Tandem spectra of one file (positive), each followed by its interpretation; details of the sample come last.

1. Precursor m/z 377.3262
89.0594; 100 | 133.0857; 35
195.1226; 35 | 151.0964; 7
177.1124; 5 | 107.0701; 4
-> Likely formula C21H44O5 ([M+H]+, ion C21H45O5+). Likely class: Organooxygen compounds. Estimated probability 0.98. It comes off at 11.2 min.
Candidates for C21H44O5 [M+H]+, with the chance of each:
  2-[2-[2-(2-tridecoxyethoxy)ethoxy]ethoxy]ethanol, CCCCCCCCCCCCCOCCOCCOCCOCCO, p=0.46
  2-[2-[2-[2-(11-methyldodecoxy)ethoxy]ethoxy]ethoxy]ethanol, CC(C)CCCCCCCCCCOCCOCCOCCOCCO, p=0.03
  something else, p=0.51
Peak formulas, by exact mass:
  195.1226: C8H19O5+
  151.0964: C6H15O4+

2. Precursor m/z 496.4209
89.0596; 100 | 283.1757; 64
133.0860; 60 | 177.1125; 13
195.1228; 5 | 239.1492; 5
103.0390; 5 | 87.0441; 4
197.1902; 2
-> Likely formula C26H54O7 ([M+NH4]+, ion C26H58NO7+). Likely class: Organooxygen compounds. Estimated probability 0.92. It comes off at 11.2 min.
Candidates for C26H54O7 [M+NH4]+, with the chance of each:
  3,6,9,12,15,18-Hexaoxadotriacontan-1-ol, CCCCCCCCCCCCCCOCCOCCOCCOCCOCCOCCO, p=0.30
  CCCCCCCCCCCCC(C)OCCOCCOCCOCCOCCOCCO (in silico), p=0.07
  something else, p=0.63
Peak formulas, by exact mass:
  283.1757: C12H27O7+
  239.1492: C10H23O6+
  195.1228: C8H19O5+
  103.0390: C4H7O3+
  87.0441: C4H7O2+

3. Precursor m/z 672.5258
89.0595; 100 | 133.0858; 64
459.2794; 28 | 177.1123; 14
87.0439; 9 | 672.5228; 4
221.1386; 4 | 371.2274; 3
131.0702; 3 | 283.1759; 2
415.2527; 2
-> Likely formula C34H70O11 ([M+NH4]+, ion C34H74NO11+). Likely class: Organooxygen compounds. Estimated probability 0.93. It comes off at 11.2 min.
Candidates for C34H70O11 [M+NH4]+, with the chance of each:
  CCCCCCCCCCCCCCOCCOCCOCCOCCOCCOCCOCCOCCOCCOCCO, p=0.28
  CCCCCCCCCCCCC(C)OCCOCCOCCOCCOCCOCCOCCOCCOCCOCCO (in silico), p=0.05
  something else, p=0.67
Peak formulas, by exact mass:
  672.5228: C34H74NO11+ (precursor)
  459.2794: C20H43O11+
  177.1123: C8H17O4+
  133.0858: C6H13O3+
  89.0595: C4H9O2+
  87.0439: C4H7O2+

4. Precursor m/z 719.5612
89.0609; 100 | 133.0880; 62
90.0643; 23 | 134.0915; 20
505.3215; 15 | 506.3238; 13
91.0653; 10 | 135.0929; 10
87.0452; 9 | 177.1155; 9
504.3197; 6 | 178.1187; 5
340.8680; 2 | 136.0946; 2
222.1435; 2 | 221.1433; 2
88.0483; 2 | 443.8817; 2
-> Unassigned. It comes off at 11.3 min.

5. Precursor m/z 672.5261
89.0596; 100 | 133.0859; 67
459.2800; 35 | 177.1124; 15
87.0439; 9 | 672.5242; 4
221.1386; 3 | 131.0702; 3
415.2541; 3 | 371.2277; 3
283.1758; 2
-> Likely formula C34H70O11 ([M+NH4]+, ion C34H74NO11+). Likely class: Organooxygen compounds. Estimated probability 0.93. It comes off at 11.3 min.
Candidates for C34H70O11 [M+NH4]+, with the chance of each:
  CCCCCCCCCCCCCCOCCOCCOCCOCCOCCOCCOCCOCCOCCOCCO, p=0.28
  CCCCCCCCCCCCC(C)OCCOCCOCCOCCOCCOCCOCCOCCOCCOCCO (in silico), p=0.05
  something else, p=0.67
Peak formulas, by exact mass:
  672.5242: C34H74NO11+ (precursor)
  459.2800: C20H43O11+
  177.1124: C8H17O4+
  133.0859: C6H13O3+
  89.0596: C4H9O2+
  87.0439: C4H7O2+

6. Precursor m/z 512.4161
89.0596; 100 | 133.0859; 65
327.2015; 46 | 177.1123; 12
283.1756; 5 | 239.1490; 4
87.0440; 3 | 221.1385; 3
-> Likely formula C26H54O8 ([M+NH4]+, ion C26H58NO8+). Likely class: Organooxygen compounds. Estimated probability 0.96. It comes off at 11.3 min.
Candidates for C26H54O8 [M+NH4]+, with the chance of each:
  Dodecylheptaglycol, CCCCCCCCCCCCOCCOCCOCCOCCOCCOCCOCCO, p=0.30
  CCCCCCCCCCC(C)OCCOCCOCCOCCOCCOCCOCCO (in silico), p=0.05
  something else, p=0.65
Peak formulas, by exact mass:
  327.2015: C14H31O8+
  283.1756: C12H27O7+
  239.1490: C10H23O6+
  177.1123: C8H17O4+
  133.0859: C6H13O3+
  89.0596: C4H9O2+

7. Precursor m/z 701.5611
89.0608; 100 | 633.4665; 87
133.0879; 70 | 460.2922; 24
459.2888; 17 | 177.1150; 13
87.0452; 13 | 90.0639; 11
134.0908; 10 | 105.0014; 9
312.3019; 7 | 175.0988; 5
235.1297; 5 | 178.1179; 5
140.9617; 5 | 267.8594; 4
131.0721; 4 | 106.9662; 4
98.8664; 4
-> No confident match or formula. It comes off at 11.3 min.

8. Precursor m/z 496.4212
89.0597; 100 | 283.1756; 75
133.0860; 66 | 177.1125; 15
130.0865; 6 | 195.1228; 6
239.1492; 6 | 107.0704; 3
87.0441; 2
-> Likely formula C26H54O7 ([M+NH4]+, ion C26H58NO7+). Likely class: Organooxygen compounds. Estimated probability 0.92. It comes off at 11.4 min.
Candidates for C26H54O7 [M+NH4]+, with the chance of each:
  3,6,9,12,15,18-Hexaoxadotriacontan-1-ol, CCCCCCCCCCCCCCOCCOCCOCCOCCOCCOCCO, p=0.30
  CCCCCCCCCCCCC(C)OCCOCCOCCOCCOCCOCCO (in silico), p=0.07
  something else, p=0.63
Peak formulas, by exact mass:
  283.1756: C12H27O7+
  239.1492: C10H23O6+
  195.1228: C8H19O5+

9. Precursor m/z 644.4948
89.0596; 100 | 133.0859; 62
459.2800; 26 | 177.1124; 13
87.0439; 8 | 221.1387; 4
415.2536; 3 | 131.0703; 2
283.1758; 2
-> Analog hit: Polidocanol | CCCCCCCCCCCCOCCOCCOCCOCCOCCOCCOCCOCCOCCO | [M+NH4]+ | delta +44.0262 | +C2H4O. Formula C32H66O11, [M+NH4]+. The link is tentative. It comes off at 11.4 min.
Peak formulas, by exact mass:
  459.2800: C20H43O11+
  415.2536: C18H39O10+
  283.1758: C12H27O7+
  221.1387: C10H21O5+
  177.1124: C8H17O4+
  133.0859: C6H13O3+
  131.0703: C6H11O3+
  89.0596: C4H9O2+
  87.0439: C4H7O2+

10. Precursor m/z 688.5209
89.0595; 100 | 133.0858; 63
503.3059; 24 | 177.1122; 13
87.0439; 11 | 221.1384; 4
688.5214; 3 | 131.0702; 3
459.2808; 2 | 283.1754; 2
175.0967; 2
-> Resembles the [M+NH4]+ spectrum of Polidocanol (CCCCCCCCCCCCOCCOCCOCCOCCOCCOCCOCCOCCOCCO, m/z 600.4681); the precursor differs by +C4H8O2. So [M+NH4]+ of C34H70O12. Treat the relationship as a lead only. It comes off at 11.4 min.
Peak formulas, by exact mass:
  688.5214: C34H74NO12+ (precursor)
  503.3059: C22H47O12+
  459.2808: C20H43O11+
  283.1754: C12H27O7+
  221.1384: C10H21O5+
  177.1122: C8H17O4+
  175.0967: C8H15O4+
  133.0858: C6H13O3+
  131.0702: C6H11O3+
  89.0595: C4H9O2+
  87.0439: C4H7O2+

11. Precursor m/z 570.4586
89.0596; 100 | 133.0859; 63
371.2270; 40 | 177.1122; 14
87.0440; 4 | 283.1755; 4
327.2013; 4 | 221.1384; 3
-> Likely formula C29H60O9 ([M+NH4]+, ion C29H64NO9+). Estimated probability 0.96. It comes off at 11.4 min.
Candidates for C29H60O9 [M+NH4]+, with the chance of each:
  CCCCCCCCCCCC(C)OCCOCCOCCOCCOCCOCCOCCOCCO, p=0.26
  CCCCCCCCCCCCCOCCOCCOCCOCCOCCOCCOCCOCCO, p=0.14
  CCCCCCCCCCC(CC)OCCOCCOCCOCCOCCOCCOCCOCCO (in silico), p=0.04
  CCCCCCC(CCCCCC)OCCOCCOCCOCCOCCOCCOCCOCCO (in silico), p=0.03
  something else, p=0.53
Peak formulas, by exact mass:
  371.2270: C16H35O9+
  177.1122: C8H17O4+
  133.0859: C6H13O3+
  89.0596: C4H9O2+
  87.0440: C4H7O2+

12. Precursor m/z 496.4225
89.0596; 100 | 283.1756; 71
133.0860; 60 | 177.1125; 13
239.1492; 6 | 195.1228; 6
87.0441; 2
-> Likely formula C26H54O7 ([M+NH4]+, ion C26H58NO7+). Estimated probability 0.92. It comes off at 11.4 min.
Candidates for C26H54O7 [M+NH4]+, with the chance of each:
  3,6,9,12,15,18-Hexaoxadotriacontan-1-ol, CCCCCCCCCCCCCCOCCOCCOCCOCCOCCOCCO, p=0.30
  CCCCCCCCCCCCC(C)OCCOCCOCCOCCOCCOCCO (in silico), p=0.07
  something else, p=0.63
Peak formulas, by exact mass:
  283.1756: C12H27O7+
  239.1492: C10H23O6+
  195.1228: C8H19O5+

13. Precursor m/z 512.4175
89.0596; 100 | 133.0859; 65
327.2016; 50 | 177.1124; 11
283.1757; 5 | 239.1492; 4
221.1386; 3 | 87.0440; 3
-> Likely formula C26H54O8 ([M+NH4]+, ion C26H58NO8+). Likely class: Organooxygen compounds. Estimated probability 0.96. It comes off at 11.4 min.
Candidates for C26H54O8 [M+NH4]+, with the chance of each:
  Dodecylheptaglycol, CCCCCCCCCCCCOCCOCCOCCOCCOCCOCCOCCO, p=0.30
  CCCCCCCCCCC(C)OCCOCCOCCOCCOCCOCCOCCO (in silico), p=0.05
  something else, p=0.65
Peak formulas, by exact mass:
  327.2016: C14H31O8+
  283.1757: C12H27O7+
  239.1492: C10H23O6+
  177.1124: C8H17O4+
  133.0859: C6H13O3+
  89.0596: C4H9O2+

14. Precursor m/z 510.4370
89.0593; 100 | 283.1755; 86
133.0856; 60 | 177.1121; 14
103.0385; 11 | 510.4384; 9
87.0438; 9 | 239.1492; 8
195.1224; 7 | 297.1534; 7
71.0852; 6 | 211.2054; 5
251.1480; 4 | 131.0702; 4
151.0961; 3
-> Likely formula C27H56O7 ([M+NH4]+, ion C27H60NO7+). Estimated probability 0.96. It comes off at 11.5 min.
Candidates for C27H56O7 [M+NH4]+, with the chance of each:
  CCCCCCCCCCCCCCCOCCOCCOCCOCCOCCOCCO, p=0.36
  CCCCCCCCCCCCCC(C)OCCOCCOCCOCCOCCOCCO (in silico), p=0.07
  something else, p=0.57
Peak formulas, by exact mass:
  510.4384: C27H60NO7+ (precursor)
  283.1755: C12H27O7+
  251.1480: C11H23O6+
  239.1492: C10H23O6+
  211.2054: C14H27O+
  195.1224: C8H19O5+
  103.0385: C4H7O3+
  87.0438: C4H7O2+
  71.0852: C5H11+

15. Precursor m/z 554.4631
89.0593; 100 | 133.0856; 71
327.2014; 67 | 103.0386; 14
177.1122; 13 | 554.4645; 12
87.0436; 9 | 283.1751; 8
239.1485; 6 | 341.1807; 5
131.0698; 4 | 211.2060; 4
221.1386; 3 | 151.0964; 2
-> Likely formula C29H60O8 ([M+NH4]+, ion C29H64NO8+). Estimated probability 0.99. It comes off at 11.5 min.
Candidates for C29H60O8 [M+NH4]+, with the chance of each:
  CCCCCCCCCCCCCCCOCCOCCOCCOCCOCCOCCOCCO, p=0.24
  CCCCCCCCCCCCCC(C)OCCOCCOCCOCCOCCOCCOCCO (in silico), p=0.06
  something else, p=0.70
Peak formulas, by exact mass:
  554.4645: C29H64NO8+ (precursor)
  327.2014: C14H31O8+
  283.1751: C12H27O7+
  239.1485: C10H23O6+
  211.2060: C14H27O+
  131.0698: C6H11O3+
  103.0386: C4H7O3+
  87.0436: C4H7O2+

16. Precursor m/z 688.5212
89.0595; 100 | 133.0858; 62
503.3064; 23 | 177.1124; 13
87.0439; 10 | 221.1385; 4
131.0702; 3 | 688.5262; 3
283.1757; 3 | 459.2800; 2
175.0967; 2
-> Level 3: related to the [M+NH4]+ ion of Polidocanol, CCCCCCCCCCCCOCCOCCOCCOCCOCCOCCOCCOCCOCCO, with +C4H8O2 (+88.0524 Da). Formula C34H70O12, [M+NH4]+. Treat the relationship as a lead only. It comes off at 11.5 min.
Peak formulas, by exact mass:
  688.5262: C34H74NO12+ (precursor)
  503.3064: C22H47O12+
  459.2800: C20H43O11+
  283.1757: C12H27O7+
  221.1385: C10H21O5+
  177.1124: C8H17O4+
  175.0967: C8H15O4+
  133.0858: C6H13O3+
  131.0702: C6H11O3+
  89.0595: C4H9O2+
  87.0439: C4H7O2+

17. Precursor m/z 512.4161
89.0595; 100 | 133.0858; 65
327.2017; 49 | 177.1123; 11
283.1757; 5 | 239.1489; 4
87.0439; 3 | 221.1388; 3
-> Likely formula C26H54O8 ([M+NH4]+, ion C26H58NO8+). Likely class: Organooxygen compounds. Estimated probability 0.96. It comes off at 11.6 min.
Candidates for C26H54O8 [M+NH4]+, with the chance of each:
  Dodecylheptaglycol, CCCCCCCCCCCCOCCOCCOCCOCCOCCOCCOCCO, p=0.30
  CCCCCCCCCCC(C)OCCOCCOCCOCCOCCOCCOCCO (in silico), p=0.05
  something else, p=0.65
Peak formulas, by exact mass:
  327.2017: C14H31O8+
  283.1757: C12H27O7+
  239.1489: C10H23O6+
  177.1123: C8H17O4+
  133.0858: C6H13O3+
  89.0595: C4H9O2+

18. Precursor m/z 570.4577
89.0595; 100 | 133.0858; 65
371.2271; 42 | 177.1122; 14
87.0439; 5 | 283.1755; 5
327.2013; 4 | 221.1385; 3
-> Likely formula C29H60O9 ([M+NH4]+, ion C29H64NO9+). Likely class: Organooxygen compounds. Estimated probability 0.96. It comes off at 11.6 min.
Candidates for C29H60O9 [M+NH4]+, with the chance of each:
  CCCCCCCCCCCC(C)OCCOCCOCCOCCOCCOCCOCCOCCO, p=0.26
  CCCCCCCCCCCCCOCCOCCOCCOCCOCCOCCOCCOCCO, p=0.14
  CCCCCCCCCCC(CC)OCCOCCOCCOCCOCCOCCOCCOCCO (in silico), p=0.04
  CCCCCCC(CCCCCC)OCCOCCOCCOCCOCCOCCOCCOCCO (in silico), p=0.03
  something else, p=0.53
Peak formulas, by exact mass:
  371.2271: C16H35O9+
  327.2013: C14H31O8+
  283.1755: C12H27O7+
  177.1122: C8H17O4+
  133.0858: C6H13O3+
  89.0595: C4H9O2+
  87.0439: C4H7O2+

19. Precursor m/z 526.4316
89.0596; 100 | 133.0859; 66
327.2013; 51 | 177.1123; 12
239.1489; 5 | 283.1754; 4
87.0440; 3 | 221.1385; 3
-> Likely formula C27H56O8 ([M+NH4]+, ion C27H60NO8+). Estimated probability 0.99. It comes off at 11.6 min.
Candidates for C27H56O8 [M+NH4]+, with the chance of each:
  CCCCCCCCCCCCCOCCOCCOCCOCCOCCOCCOCCO, p=0.19
  CCCCCCCCCCCC(C)OCCOCCOCCOCCOCCOCCOCCO (in silico), p=0.10
  something else, p=0.71
Peak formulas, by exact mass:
  327.2013: C14H31O8+
  283.1754: C12H27O7+
  239.1489: C10H23O6+

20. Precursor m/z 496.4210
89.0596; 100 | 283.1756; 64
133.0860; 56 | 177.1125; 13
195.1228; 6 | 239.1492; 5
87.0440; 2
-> Likely formula C26H54O7 ([M+NH4]+, ion C26H58NO7+). Estimated probability 0.92. It comes off at 11.6 min.
Candidates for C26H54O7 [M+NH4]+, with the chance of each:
  3,6,9,12,15,18-Hexaoxadotriacontan-1-ol, CCCCCCCCCCCCCCOCCOCCOCCOCCOCCOCCO, p=0.30
  CCCCCCCCCCCCC(C)OCCOCCOCCOCCOCCOCCO (in silico), p=0.07
  something else, p=0.63
Peak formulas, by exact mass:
  283.1756: C12H27O7+
  239.1492: C10H23O6+
  195.1228: C8H19O5+

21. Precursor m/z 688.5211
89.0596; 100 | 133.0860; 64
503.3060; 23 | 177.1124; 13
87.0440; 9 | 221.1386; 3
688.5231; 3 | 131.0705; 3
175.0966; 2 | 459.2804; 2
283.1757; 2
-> Level 3: related to the [M+NH4]+ ion of Polidocanol, CCCCCCCCCCCCOCCOCCOCCOCCOCCOCCOCCOCCOCCO, with +C4H8O2 (+88.0524 Da). Ion C34H74NO12+, neutral C34H70O12. The scaffold is a hypothesis. It comes off at 11.6 min.
Peak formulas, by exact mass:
  688.5231: C34H74NO12+ (precursor)
  503.3060: C22H47O12+
  459.2804: C20H43O11+
  283.1757: C12H27O7+
  221.1386: C10H21O5+
  177.1124: C8H17O4+
  175.0966: C8H15O4+
  133.0860: C6H13O3+
  131.0705: C6H11O3+
  89.0596: C4H9O2+
  87.0440: C4H7O2+

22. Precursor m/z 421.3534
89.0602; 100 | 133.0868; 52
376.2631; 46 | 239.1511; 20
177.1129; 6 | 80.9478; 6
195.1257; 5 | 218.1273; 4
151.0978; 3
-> No confident match or formula. It comes off at 11.7 min.

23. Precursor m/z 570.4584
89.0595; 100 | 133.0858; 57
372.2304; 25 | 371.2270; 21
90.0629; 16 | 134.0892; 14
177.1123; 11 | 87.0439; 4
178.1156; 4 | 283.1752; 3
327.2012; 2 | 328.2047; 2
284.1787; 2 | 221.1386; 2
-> Likely formula C29H60O9 ([M+NH4]+, ion C29H64NO9+). Estimated probability 0.96. It comes off at 11.7 min.
Candidates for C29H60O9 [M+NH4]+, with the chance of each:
  CCCCCCCCCCCC(C)OCCOCCOCCOCCOCCOCCOCCOCCO, p=0.26
  CCCCCCCCCCCCCOCCOCCOCCOCCOCCOCCOCCOCCO, p=0.14
  CCCCCCCCCCC(CC)OCCOCCOCCOCCOCCOCCOCCOCCO (in silico), p=0.04
  CCCCCCC(CCCCCC)OCCOCCOCCOCCOCCOCCOCCOCCO (in silico), p=0.03
  something else, p=0.53
Peak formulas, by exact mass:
  371.2270: C16H35O9+
  177.1123: C8H17O4+
  133.0858: C6H13O3+
  89.0595: C4H9O2+
  87.0439: C4H7O2+

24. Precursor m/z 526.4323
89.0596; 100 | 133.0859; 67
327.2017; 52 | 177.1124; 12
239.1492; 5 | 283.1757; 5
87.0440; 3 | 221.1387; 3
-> Likely formula C27H56O8 ([M+NH4]+, ion C27H60NO8+). Likely class: Organooxygen compounds. Estimated probability 0.99. It comes off at 11.7 min.
Candidates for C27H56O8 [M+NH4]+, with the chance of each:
  CCCCCCCCCCCCCOCCOCCOCCOCCOCCOCCOCCO, p=0.19
  CCCCCCCCCCCC(C)OCCOCCOCCOCCOCCOCCOCCO (in silico), p=0.10
  something else, p=0.71
Peak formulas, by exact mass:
  327.2017: C14H31O8+
  283.1757: C12H27O7+
  239.1492: C10H23O6+

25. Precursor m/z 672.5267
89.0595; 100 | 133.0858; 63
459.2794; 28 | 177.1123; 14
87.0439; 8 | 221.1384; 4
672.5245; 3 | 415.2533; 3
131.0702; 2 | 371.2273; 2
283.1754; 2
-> Likely formula C34H70O11 ([M+NH4]+, ion C34H74NO11+). Likely class: Organooxygen compounds. Estimated probability 0.93. It comes off at 11.7 min.
Candidates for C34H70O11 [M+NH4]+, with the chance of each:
  CCCCCCCCCCCCCCOCCOCCOCCOCCOCCOCCOCCOCCOCCOCCO, p=0.28
  CCCCCCCCCCCCC(C)OCCOCCOCCOCCOCCOCCOCCOCCOCCOCCO (in silico), p=0.05
  something else, p=0.67
Peak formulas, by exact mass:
  672.5245: C34H74NO11+ (precursor)
  459.2794: C20H43O11+
  177.1123: C8H17O4+
  133.0858: C6H13O3+
  89.0595: C4H9O2+
  87.0439: C4H7O2+

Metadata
Source: Amycolatopsis japonicum
Instrument: Orbitrap ID-X
Study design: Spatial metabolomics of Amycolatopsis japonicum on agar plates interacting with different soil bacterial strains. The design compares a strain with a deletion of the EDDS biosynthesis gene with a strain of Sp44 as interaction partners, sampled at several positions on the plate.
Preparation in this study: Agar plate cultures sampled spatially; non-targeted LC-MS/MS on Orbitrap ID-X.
Setting: agar plate
Genotype: EDDS gene deletion mutant
Project: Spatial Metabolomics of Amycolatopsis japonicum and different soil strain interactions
